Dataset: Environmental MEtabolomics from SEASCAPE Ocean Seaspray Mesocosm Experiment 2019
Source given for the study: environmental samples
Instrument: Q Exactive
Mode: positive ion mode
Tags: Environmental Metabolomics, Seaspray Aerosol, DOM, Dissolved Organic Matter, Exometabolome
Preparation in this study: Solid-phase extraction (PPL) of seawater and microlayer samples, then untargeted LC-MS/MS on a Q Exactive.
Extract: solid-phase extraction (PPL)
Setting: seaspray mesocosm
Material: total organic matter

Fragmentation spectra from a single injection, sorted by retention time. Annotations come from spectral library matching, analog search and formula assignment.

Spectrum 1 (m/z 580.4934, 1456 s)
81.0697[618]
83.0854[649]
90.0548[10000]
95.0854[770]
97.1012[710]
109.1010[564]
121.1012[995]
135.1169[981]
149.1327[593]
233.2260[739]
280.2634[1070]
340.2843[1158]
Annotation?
Ion formula C35H66NO5+; adduct and structure open. Likely class: Carboxylic acids and derivatives. Confidence 1.00.
Peaks: 81.0697 = C6H9+; 83.0854 = C6H11+; 90.0548 = C3H8NO2+; 95.0854 = C7H11+; 97.1012 = C7H13+; 109.1010 = C8H13+; 121.1012 = C9H13+; 135.1169 = C10H15+; 149.1327 = C11H17+; 233.2260 = C17H29+; 280.2634 = C18H34NO+; 340.2843 = C20H38NO3+

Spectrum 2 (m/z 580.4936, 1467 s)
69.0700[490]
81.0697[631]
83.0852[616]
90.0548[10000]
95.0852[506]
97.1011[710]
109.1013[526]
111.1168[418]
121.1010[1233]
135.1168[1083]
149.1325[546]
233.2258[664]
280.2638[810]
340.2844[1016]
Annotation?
Ion C35H66NO5+, likely [M+H]+ of C35H65NO5; structure open. Likely class: Carboxylic acids and derivatives. Confidence 0.98.
Peaks: 69.0700 = C5H9+; 81.0697 = C6H9+; 83.0852 = C6H11+; 90.0548 = C3H8NO2+; 95.0852 = C7H11+; 97.1011 = C7H13+; 109.1013 = C8H13+; 111.1168 = C8H15+; 121.1010 = C9H13+; 135.1168 = C10H15+; 149.1325 = C11H17+; 233.2258 = C17H29+; 280.2638 = C18H34NO+; 340.2844 = C20H38NO3+
Ranked candidates for C35H65NO5 [M+H]+: 0.46 COC(=O)CNC(=O)CC(CCCCCCCCCCCC(C)C)OC(=O)CCC=CCCCCCCCC(C)C; 0.54 something else

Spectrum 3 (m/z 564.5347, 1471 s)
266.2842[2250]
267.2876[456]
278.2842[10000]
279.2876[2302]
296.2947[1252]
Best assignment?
Ion C36H70NO3+, likely [M+H]+ of C36H69NO3; structure open. Likely class: Sphingolipids. Confidence 0.96.
Peaks: 266.2842 = C18H36N+; 278.2842 = C19H36N+; 296.2947 = C19H38NO+

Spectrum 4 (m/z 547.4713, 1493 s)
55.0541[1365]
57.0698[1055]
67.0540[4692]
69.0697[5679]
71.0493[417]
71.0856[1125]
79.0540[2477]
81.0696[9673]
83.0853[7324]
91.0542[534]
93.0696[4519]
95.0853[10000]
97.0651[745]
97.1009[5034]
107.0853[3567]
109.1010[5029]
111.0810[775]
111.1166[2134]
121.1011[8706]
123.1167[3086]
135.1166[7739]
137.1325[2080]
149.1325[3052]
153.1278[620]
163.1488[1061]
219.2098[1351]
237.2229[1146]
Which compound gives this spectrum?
Ion C35H63O4+, likely [M+H-H2O]+ of C35H64O5; structure open. Confidence 0.95.
Peaks: 55.0541 = C4H7+; 57.0698 = C4H9+; 67.0540 = C5H7+; 69.0697 = C5H9+; 71.0493 = C4H7O+; 71.0856 = C5H11+; 79.0540 = C6H7+; 81.0696 = C6H9+; 83.0853 = C6H11+; 91.0542 = C7H7+; 93.0696 = C7H9+; 95.0853 = C7H11+; 97.0651 = C6H9O+; 97.1009 = C7H13+; 107.0853 = C8H11+; 109.1010 = C8H13+; 111.0810 = C7H11O+; 111.1166 = C8H15+; 121.1011 = C9H13+; 123.1167 = C9H15+; 135.1166 = C10H15+; 137.1325 = C10H17+; 149.1325 = C11H17+; 153.1278 = C10H17O+; 163.1488 = C12H19+; 219.2098 = C16H27+

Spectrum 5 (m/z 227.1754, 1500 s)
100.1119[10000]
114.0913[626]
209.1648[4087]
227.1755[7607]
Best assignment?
Ion formula C12H23N2O2+; adduct and structure open. Confidence 1.00.
Peaks: 100.1119 = C6H14N+; 114.0913 = C6H12NO+; 209.1648 = C12H21N2O+ (H2O lost); 227.1755 = C12H23N2O2+ (precursor)

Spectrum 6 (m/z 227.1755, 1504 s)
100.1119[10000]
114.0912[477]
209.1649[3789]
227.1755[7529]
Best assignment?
Ion formula C12H23N2O2+; adduct and structure open. Confidence 1.00.
Peaks: 100.1119 = C6H14N+; 114.0912 = C6H12NO+; 209.1649 = C12H21N2O+ (H2O lost); 227.1755 = C12H23N2O2+ (precursor)

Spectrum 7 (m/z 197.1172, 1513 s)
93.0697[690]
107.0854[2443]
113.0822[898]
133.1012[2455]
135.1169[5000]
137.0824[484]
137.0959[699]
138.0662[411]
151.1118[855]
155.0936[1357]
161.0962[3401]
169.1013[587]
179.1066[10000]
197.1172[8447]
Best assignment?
Level 2: Loliolide | C11H16O3 | [M+H]+ | CC1(C)CC(O)CC2(C)OC(=O)C=C12. Belongs to Benzofurans.
Peaks: 93.0697 = C7H9+; 107.0854 = C8H11+ (C3H6O3 lost); 133.1012 = C10H13+ (CH2O2 + H2O lost); 135.1169 = C10H15+ (CH2O3 lost); 137.0959 = C9H13O+ (C2H4O2 lost); 151.1118 = C10H15O+ (CH2O2 lost); 161.0962 = C11H13O+ (2 H2O lost); 179.1066 = C11H15O2+ (H2O lost); 197.1172 = C11H17O3+ (precursor)

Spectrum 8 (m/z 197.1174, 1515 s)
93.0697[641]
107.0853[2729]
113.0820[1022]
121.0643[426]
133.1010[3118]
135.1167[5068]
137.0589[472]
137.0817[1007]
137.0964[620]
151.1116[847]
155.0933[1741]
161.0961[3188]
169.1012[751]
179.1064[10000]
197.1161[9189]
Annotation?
Putatively Loliolide (C11H16O3, [M+H]+): CC1(C)CC(O)CC2(C)OC(=O)C=C12. Compound class: Organoheterocyclic compounds > Benzofurans.
Peaks: 93.0697 = C7H9+; 107.0853 = C8H11+ (C3H6O3 lost); 121.0643 = C8H9O+ (C3H8O2 lost); 133.1010 = C10H13+ (CH2O2 + H2O lost); 135.1167 = C10H15+ (CH2O3 lost); 137.0589 = C8H9O2+ (C3H8O lost); 137.0964 = C9H13O+ (C2H4O2 lost); 151.1116 = C10H15O+ (CH2O2 lost); 161.0961 = C11H13O+ (2 H2O lost); 179.1064 = C11H15O2+ (H2O lost); 197.1161 = C11H17O3+ (precursor)

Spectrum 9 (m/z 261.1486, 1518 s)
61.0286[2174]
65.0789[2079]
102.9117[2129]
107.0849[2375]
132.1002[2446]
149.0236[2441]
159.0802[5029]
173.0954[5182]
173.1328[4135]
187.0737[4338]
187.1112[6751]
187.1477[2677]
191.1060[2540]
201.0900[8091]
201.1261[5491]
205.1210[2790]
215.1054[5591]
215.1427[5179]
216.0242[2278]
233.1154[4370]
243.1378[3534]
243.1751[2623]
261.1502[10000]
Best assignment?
Ion formula C16H21O3+; adduct and structure open. Confidence 0.98.
Peaks: 61.0286 = C2H5O2+; 107.0849 = C8H11+; 149.0236 = C8H5O3+; 159.0802 = C11H11O+; 173.0954 = C12H13O+ (C4H8O2 lost); 173.1328 = C13H17+ (C3H4O3 lost); 187.1112 = C13H15O+ (C3H6O2 lost); 187.1477 = C14H19+ (C2H2O3 lost); 191.1060 = C12H15O2+ (C4H6O lost); 201.0900 = C13H13O2+ (C3H8O lost); 215.1427 = C15H19O+ (CH2O2 lost); 243.1378 = C16H19O2+ (H2O lost); 261.1502 = C16H21O3+ (precursor)

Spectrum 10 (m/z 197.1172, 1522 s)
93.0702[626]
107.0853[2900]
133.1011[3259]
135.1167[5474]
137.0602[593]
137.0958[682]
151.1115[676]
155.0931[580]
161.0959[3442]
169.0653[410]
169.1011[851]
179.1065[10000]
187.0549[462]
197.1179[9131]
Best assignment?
[M+H]+ of Loliolide (C11H16O3); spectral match. CC1(C)CC(O)CC2(C)OC(=O)C=C12.
Peaks: 93.0702 = C7H9+; 107.0853 = C8H11+ (C3H6O3 lost); 133.1011 = C10H13+ (CH2O2 + H2O lost); 135.1167 = C10H15+ (CH2O3 lost); 137.0602 = C8H9O2+ (C3H8O lost); 137.0958 = C9H13O+ (C2H4O2 lost); 151.1115 = C10H15O+ (CH2O2 lost); 161.0959 = C11H13O+ (2 H2O lost); 179.1065 = C11H15O2+ (H2O lost); 197.1179 = C11H17O3+ (precursor)

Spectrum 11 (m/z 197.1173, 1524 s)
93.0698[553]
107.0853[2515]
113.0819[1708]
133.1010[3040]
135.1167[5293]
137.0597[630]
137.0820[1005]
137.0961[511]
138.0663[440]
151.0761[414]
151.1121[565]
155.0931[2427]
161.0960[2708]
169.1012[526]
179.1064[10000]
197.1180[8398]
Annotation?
C11H16O3, [M+H]+: Loliolide or an isomer (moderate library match). CC1(C)CC(O)CC2(C)OC(=O)C=C12.
Peaks: 93.0698 = C7H9+; 107.0853 = C8H11+ (C3H6O3 lost); 133.1010 = C10H13+ (CH2O2 + H2O lost); 135.1167 = C10H15+ (CH2O3 lost); 137.0597 = C8H9O2+ (C3H8O lost); 137.0961 = C9H13O+ (C2H4O2 lost); 151.0761 = C9H11O2+ (C2H6O lost); 151.1121 = C10H15O+ (CH2O2 lost); 161.0960 = C11H13O+ (2 H2O lost); 179.1064 = C11H15O2+ (H2O lost); 197.1180 = C11H17O3+ (precursor)

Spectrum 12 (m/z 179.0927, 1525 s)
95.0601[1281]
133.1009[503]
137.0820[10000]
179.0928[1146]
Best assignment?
Ion formula C8H11N4O+; adduct and structure open. Confidence 1.00.
Peaks: 95.0601 = C5H7N2+ (C3H4N2O lost); 137.0820 = C6H9N4+ (C2H2O lost); 179.0928 = C8H11N4O+ (precursor)

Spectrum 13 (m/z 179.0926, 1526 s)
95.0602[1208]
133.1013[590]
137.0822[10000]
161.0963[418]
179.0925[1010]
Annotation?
Ion formula C8H11N4O+; adduct and structure open. Confidence 1.00.
Peaks: 95.0602 = C5H7N2+ (C3H4N2O lost); 137.0822 = C6H9N4+ (C2H2O lost); 179.0925 = C8H11N4O+ (precursor)

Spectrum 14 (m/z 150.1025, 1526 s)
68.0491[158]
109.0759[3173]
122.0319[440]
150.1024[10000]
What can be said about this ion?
Ion formula C8H12N3+; adduct and structure open. Confidence 0.99.
Peaks: 68.0491 = C4H6N+ (C4H6N2 lost); 109.0759 = C6H9N2+ (C2H3N lost); 150.1024 = C8H12N3+ (precursor)

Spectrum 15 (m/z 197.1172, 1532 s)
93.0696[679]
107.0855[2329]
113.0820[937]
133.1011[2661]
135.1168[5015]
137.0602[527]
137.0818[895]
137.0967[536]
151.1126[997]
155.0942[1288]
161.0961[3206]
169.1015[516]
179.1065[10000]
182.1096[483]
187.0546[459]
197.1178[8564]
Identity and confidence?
[M+H]+, C11H16O3, O1C(=O)C=C2C(C)(C)CC(O)CC12C, Loliolide [level 2].
Peaks: 93.0696 = C7H9+; 107.0855 = C8H11+ (C3H6O3 lost); 133.1011 = C10H13+ (CH2O2 + H2O lost); 135.1168 = C10H15+ (CH2O3 lost); 137.0602 = C8H9O2+ (C3H8O lost); 137.0967 = C9H13O+ (C2H4O2 lost); 151.1126 = C10H15O+ (CH2O2 lost); 161.0961 = C11H13O+ (2 H2O lost); 179.1065 = C11H15O2+ (H2O lost); 197.1178 = C11H17O3+ (precursor)

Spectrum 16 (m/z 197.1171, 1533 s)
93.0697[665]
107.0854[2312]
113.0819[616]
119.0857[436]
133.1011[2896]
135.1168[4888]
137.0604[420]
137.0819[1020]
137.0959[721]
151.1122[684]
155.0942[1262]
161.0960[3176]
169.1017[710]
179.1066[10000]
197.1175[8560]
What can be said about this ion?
[M+H]+ of Loliolide (C11H16O3); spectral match. CC1(C)CC(O)CC2(C)OC(=O)C=C12.
Peaks: 93.0697 = C7H9+; 107.0854 = C8H11+ (C3H6O3 lost); 119.0857 = C9H11+ (C2H6O3 lost); 133.1011 = C10H13+ (CH2O2 + H2O lost); 135.1168 = C10H15+ (CH2O3 lost); 137.0604 = C8H9O2+ (C3H8O lost); 137.0959 = C9H13O+ (C2H4O2 lost); 151.1122 = C10H15O+ (CH2O2 lost); 161.0960 = C11H13O+ (2 H2O lost); 179.1066 = C11H15O2+ (H2O lost); 197.1175 = C11H17O3+ (precursor)

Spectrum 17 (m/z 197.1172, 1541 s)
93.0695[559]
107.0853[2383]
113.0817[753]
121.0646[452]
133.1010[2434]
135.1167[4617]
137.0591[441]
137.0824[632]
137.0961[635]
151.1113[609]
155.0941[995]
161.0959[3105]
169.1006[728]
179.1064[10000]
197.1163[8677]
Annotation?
Loliolide, C11H16O3, [M+H]+, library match (level 2). SMILES CC1(C)CC(O)CC2(C)OC(=O)C=C12.
Peaks: 93.0695 = C7H9+; 107.0853 = C8H11+ (C3H6O3 lost); 121.0646 = C8H9O+ (C3H8O2 lost); 133.1010 = C10H13+ (CH2O2 + H2O lost); 135.1167 = C10H15+ (CH2O3 lost); 137.0591 = C8H9O2+ (C3H8O lost); 137.0961 = C9H13O+ (C2H4O2 lost); 151.1113 = C10H15O+ (CH2O2 lost); 161.0959 = C11H13O+ (2 H2O lost); 179.1064 = C11H15O2+ (H2O lost); 197.1163 = C11H17O3+ (precursor)

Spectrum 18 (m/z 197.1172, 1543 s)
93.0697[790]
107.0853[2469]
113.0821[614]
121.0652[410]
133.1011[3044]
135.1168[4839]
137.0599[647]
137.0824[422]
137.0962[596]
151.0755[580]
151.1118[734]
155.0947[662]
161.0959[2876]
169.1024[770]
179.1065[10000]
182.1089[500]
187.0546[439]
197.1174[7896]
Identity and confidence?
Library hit: Loliolide; C11H16O3; [M+H]+; CC1(C)CC(O)CC2(C)OC(=O)C=C12. (Benzofurans).
Peaks: 93.0697 = C7H9+; 107.0853 = C8H11+ (C3H6O3 lost); 121.0652 = C8H9O+ (C3H8O2 lost); 133.1011 = C10H13+ (CH2O2 + H2O lost); 135.1168 = C10H15+ (CH2O3 lost); 137.0599 = C8H9O2+ (C3H8O lost); 137.0962 = C9H13O+ (C2H4O2 lost); 151.0755 = C9H11O2+ (C2H6O lost); 151.1118 = C10H15O+ (CH2O2 lost); 161.0959 = C11H13O+ (2 H2O lost); 179.1065 = C11H15O2+ (H2O lost); 197.1174 = C11H17O3+ (precursor)
